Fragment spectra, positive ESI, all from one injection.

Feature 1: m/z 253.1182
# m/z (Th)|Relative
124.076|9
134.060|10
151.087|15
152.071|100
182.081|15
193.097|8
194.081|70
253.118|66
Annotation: C12H17N2O4+; most likely C12H16N2O4 as [M+H]+. No structure assigned. Elutes at 442 s.
Peak assignments: 124.076 C7H10NO+; 134.060 C8H8NO+; 151.087 C8H11N2O+; 152.071 C8H10NO2+; 182.081 C9H12NO3+; 193.097 C10H13N2O2+; 194.081 C10H12NO3+; 253.118 C12H17N2O4+ precursor
Chance of each structure for C12H16N2O4 [M+H]+: CC(=O)NCc1c(COC(C)=O)cnc(C)c1O (in silico) 20%; CC(=O)NCc1c(CO)cnc(C)c1OC(C)=O 3%; none of these 77%

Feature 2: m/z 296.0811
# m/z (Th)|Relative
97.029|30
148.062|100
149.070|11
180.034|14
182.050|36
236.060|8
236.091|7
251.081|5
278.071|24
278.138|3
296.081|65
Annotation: Ion formula probably C11H14N5O3S+. Elutes at 442 s.
Peak assignments: 97.029 C5H5O2+; 148.062 C6H6N5+; 149.070 C6H7N5+•; 180.034 C6H6N5S+; 182.050 C6H8N5S+; 236.060 C9H10N5OS+; 278.071 C11H12N5O2S+; 296.081 C11H14N5O3S+ precursor

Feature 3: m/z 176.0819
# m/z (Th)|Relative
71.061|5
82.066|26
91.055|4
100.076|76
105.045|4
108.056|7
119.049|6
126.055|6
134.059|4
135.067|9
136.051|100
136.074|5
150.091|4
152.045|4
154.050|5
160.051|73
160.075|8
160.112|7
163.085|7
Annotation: C9H10N3O+; most likely C9H9N3O as [M+H]+. No structure assigned. Elutes at 448 s.
Peak assignments: 71.061 C3H7N2+; 82.066 C5H8N+; 91.055 C7H7+; 108.056 C5H6N3+; 119.049 C8H7O+; 136.051 C6H6N3O+; 160.051 C8H6N3O+

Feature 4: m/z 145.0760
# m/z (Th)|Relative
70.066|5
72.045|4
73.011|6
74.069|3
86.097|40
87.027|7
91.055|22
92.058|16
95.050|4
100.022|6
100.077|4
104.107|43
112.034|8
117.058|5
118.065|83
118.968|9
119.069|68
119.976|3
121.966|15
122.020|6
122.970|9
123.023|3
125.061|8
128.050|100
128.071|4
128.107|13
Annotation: C9H9N2+; most likely C9H8N2 as [M+H]+. No structure assigned. Elutes at 449 s.
Peak assignments: 91.055 C7H7+; 118.065 C8H8N+; 128.050 C9H6N+

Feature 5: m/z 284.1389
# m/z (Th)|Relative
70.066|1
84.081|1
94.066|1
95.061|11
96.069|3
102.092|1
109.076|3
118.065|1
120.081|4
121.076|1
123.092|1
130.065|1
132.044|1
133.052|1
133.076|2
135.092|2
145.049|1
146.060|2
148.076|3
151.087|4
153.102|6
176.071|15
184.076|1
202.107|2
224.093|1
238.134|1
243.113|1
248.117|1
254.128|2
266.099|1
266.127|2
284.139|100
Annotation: Ion formula C16H18N3O2+; adduct and structure open. Elutes at 453 s.
Peak assignments: 70.066 C4H8N+; 84.081 C5H10N+; 94.066 C6H8N+; 95.061 C5H7N2+; 102.092 C5H12NO+; 109.076 C6H9N2+; 118.065 C8H8N+; 120.081 C8H10N+; 121.076 C7H9N2+; 123.092 C7H11N2+; 130.065 C9H8N+; 133.076 C8H9N2+; 135.092 C8H11N2+; 146.060 C9H8NO+; 148.076 C9H10NO+; 151.087 C8H11N2O+; 153.102 C8H13N2O+; 176.071 C10H10NO2+; 184.076 C12H10NO+; 243.113 C14H15N2O2+; 254.128 C15H16N3O+; 284.139 C16H18N3O2+ precursor

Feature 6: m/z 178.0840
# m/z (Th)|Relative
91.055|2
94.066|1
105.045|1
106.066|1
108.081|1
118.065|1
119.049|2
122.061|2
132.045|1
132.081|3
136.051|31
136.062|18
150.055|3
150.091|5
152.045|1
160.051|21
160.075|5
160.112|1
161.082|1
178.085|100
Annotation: Ion formula C8H13NNaO2+; adduct and structure open. Another ion of the same compound would help confirm this. Elutes at 468 s.
Peak assignments: 91.055 C7H7+; 106.066 C7H8N+; 119.049 C8H7O+; 122.061 C7H8NO+; 178.085 C8H13NNaO2+ precursor

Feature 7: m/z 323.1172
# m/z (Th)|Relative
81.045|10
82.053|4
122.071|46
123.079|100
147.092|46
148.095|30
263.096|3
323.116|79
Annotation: Ion formula C14H19N4O3S+; adduct and structure open. Elutes at 471 s.
Peak assignments: 81.045 C4H5N2+; 122.071 C6H8N3+; 123.079 C6H9N3+•; 147.092 C9H11N2+; 323.116 C14H19N4O3S+ precursor
Chance of each structure: Cc1ncc(C[n+]2csc(CCOC(=O)CO)c2C)c(N)n1 as [M]+ 25%; CC(=O)OCCc1sc(=O)n(Cc2cnc(C)nc2N)c1C as [M+H]+ (in silico) 4%; none of these 71%

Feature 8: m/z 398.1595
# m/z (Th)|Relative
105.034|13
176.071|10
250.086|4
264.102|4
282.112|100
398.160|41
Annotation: Ion C22H24NO6+; neutral C22H23NO6, RDBE 12; structure open. Elutes at 480 s.
Peak assignments: 105.034 C7H5O+; 176.071 C10H10NO2+; 264.102 C17H14NO2+; 282.112 C17H16NO3+; 398.160 C22H24NO6+ precursor

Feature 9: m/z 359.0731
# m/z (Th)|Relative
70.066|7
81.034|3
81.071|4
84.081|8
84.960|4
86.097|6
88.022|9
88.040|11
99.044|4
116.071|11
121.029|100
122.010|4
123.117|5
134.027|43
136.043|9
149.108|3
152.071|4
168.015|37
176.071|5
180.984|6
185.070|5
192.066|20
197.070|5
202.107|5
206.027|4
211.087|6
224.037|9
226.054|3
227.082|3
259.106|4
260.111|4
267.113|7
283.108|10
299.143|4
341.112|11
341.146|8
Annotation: C14H19N2O5S2+; most likely C14H18N2O5S2 as [M+H]+. No structure assigned. Elutes at 489 s.
Peak assignments: 70.066 C4H8N+; 84.081 C5H10N+; 86.097 C5H12N+; 88.022 C3H6NS+; 88.040 C3H6NO2+; 116.071 C5H10NO2+; 121.029 C7H5O2+; 123.117 C9H15+; 134.027 C4H8NO2S+; 136.043 C4H10NO2S+; 152.071 C8H10NO2+; 168.015 C4H10NO2S2+; 176.071 C10H10NO2+; 185.070 C11H9N2O+; 192.066 C10H10NO3+; 202.107 C9H16NO4+; 206.027 C10H8NO2S+; 211.087 C13H11N2O+; 224.037 C10H10NO3S+

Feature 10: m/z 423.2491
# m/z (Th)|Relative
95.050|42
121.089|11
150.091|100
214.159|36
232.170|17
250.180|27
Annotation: Ion formula probably C22H35N2O6+. Elutes at 494 s.
Peak assignments: 95.050 C6H7O+; 121.089 C8H11N+•; 150.091 C9H12NO+; 214.159 C15H20N+; 232.170 C15H22NO+; 250.180 C15H24NO2+

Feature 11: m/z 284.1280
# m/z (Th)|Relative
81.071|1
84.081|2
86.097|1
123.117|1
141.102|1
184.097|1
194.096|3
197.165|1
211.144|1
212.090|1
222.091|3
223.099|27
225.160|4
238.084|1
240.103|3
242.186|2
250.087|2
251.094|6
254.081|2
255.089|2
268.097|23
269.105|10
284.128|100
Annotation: C17H18NO3+; most likely C17H17NO3 as [M+H]+. No structure assigned. Elutes at 496 s.
Peak assignments: 84.081 C5H10N+; 184.097 C9H14NO3+; 194.096 C14H12N+; 222.091 C15H12NO+; 223.099 C15H13NO+•; 240.103 C15H14NO2+; 250.087 C16H12NO2+; 251.094 C16H13NO2+•; 254.081 C15H12NO3+; 268.097 C16H14NO3+; 269.105 C16H15NO3+•; 284.128 C17H18NO3+ precursor

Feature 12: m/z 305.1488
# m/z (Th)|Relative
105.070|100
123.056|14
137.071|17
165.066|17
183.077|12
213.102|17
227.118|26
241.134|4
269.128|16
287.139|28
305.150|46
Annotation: C16H21N2O4+; most likely C16H20N2O4 as [M+H]+. No structure assigned. Elutes at 511 s.
Peak assignments: 105.070 C8H9+; 123.056 C6H7N2O+; 137.071 C7H9N2O+; 165.066 C8H9N2O2+; 183.077 C8H11N2O3+; 213.102 C13H13N2O+; 227.118 C14H15N2O+; 269.128 C16H17N2O2+; 287.139 C16H19N2O3+; 305.150 C16H21N2O4+ precursor

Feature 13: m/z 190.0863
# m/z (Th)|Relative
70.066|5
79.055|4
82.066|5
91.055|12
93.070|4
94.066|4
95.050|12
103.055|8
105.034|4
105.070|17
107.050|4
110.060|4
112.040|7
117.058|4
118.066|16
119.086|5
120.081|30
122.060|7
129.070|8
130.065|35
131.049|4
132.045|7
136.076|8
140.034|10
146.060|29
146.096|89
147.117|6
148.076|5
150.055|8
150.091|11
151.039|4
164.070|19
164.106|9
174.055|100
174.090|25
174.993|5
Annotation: Ion formula C11H12NO2+; adduct and structure open. Elutes at 512 s.
Peak assignments: 70.066 C4H8N+; 82.066 C5H8N+; 91.055 C7H7+; 93.070 C7H9+; 94.066 C6H8N+; 95.050 C6H7O+; 103.055 C8H7+; 105.034 C7H5O+; 105.070 C8H9+; 107.050 C7H7O+; 110.060 C6H8NO+; 112.040 C5H6NO2+; 118.066 C8H8N+; 119.086 C9H11+; 120.081 C8H10N+; 122.060 C7H8NO+; 129.070 C10H9+; 130.065 C9H8N+; 131.049 C9H7O+; 132.045 C8H6NO+; 136.076 C8H10NO+; 146.060 C9H8NO+; 146.096 C10H12N+; 148.076 C9H10NO+; 150.055 C8H8NO2+; 164.070 C9H10NO2+; 174.055 C10H8NO2+

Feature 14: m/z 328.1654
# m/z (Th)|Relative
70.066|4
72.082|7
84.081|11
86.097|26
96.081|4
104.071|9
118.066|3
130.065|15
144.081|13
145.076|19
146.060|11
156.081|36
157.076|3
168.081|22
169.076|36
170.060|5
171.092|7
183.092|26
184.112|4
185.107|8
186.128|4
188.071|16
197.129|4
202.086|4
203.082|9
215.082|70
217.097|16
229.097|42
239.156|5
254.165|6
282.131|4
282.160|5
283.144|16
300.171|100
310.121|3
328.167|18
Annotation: C18H22N3O3+; most likely C18H21N3O3 as [M+H]+. No structure assigned. Elutes at 515 s.
Peak assignments: 70.066 C4H8N+; 72.082 C4H10N+; 84.081 C5H10N+; 86.097 C5H12N+; 104.071 C4H10NO2+; 130.065 C9H8N+; 144.081 C10H10N+; 145.076 C9H9N2+; 146.060 C9H8NO+; 156.081 C11H10N+; 168.081 C12H10N+; 169.076 C11H9N2+; 170.060 C11H8NO+; 171.092 C11H11N2+; 183.092 C12H11N2+; 185.107 C12H13N2+; 188.071 C11H10NO2+; 202.086 C12H12NO2+; 203.082 C11H11N2O2+; 215.082 C12H11N2O2+; 217.097 C12H13N2O2+; 229.097 C13H13N2O2+; 254.165 C16H20N3+; 282.160 C17H20N3O+; 283.144 C17H19N2O2+; 300.171 C17H22N3O2+; 328.167 C18H22N3O3+ precursor
Chance of each structure for C18H21N3O3 [M+H]+: CC(C)C1NCC2c3[nH]c4ccccc4c3CC(C(=O)O)N2C1=O (in silico) 12%; none of these 88%

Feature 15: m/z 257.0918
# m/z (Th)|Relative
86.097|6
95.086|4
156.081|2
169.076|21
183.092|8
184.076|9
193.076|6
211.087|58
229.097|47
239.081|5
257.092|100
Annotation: C14H13N2O3+; most likely C14H12N2O3 as [M+H]+. No structure assigned. Elutes at 517 s.
Peak assignments: 169.076 C11H9N2+; 183.092 C12H11N2+; 184.076 C12H10NO+; 193.076 C13H9N2+; 211.087 C13H11N2O+; 229.097 C13H13N2O2+; 239.081 C14H11N2O2+; 257.092 C14H13N2O3+ precursor
Chance of each structure for C14H12N2O3 [M+H]+: dichotomine A, CC(O)c1nc(C(=O)O)cc2c1[nH]c1ccccc12 28%; none of these 72%

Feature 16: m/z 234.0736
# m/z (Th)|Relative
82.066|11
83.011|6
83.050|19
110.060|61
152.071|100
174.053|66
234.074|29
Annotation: C10H13NNaO4+; most likely C10H13NO4 as [M+Na]+. No structure assigned. Elutes at 518 s.
Peak assignments: 82.066 C5H8N+; 83.011 C2H4NaO2+; 83.050 C5H7O+; 110.060 C6H8NO+; 152.071 C8H10NO2+; 174.053 C8H9NNaO2+; 234.074 C10H13NNaO4+ precursor

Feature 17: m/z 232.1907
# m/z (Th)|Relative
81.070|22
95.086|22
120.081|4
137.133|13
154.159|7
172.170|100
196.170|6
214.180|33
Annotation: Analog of FA 12:1;O; mass difference +17.0265, +H3N. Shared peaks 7, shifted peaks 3. Ion formula C12H26NO3+. Treat the relationship as a lead only. Elutes at 521 s.
Peak assignments: 81.070 C6H9+; 95.086 C7H11+; 137.133 C10H17+; 154.159 C10H20N+; 172.170 C10H22NO+; 196.170 C12H22NO+; 214.180 C12H24NO2+

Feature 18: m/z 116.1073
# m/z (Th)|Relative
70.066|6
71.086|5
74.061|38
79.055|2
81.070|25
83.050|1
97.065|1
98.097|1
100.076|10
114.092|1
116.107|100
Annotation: Ion formula C6H14NO+; adduct and structure open. Elutes at 521 s.
Peak assignments: 70.066 C4H8N+; 71.086 C5H11+; 74.061 C3H8NO+; 81.070 C6H9+; 100.076 C5H10NO+; 116.107 C6H14NO+ precursor

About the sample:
Organism: Streptomyces scabies
Mass spectrometer: Q Exactive
Sample: medium: YMS; extract: methanol; genotype: knockout
Project: Comparative genomics metabolomics analysis of Streptomyces species
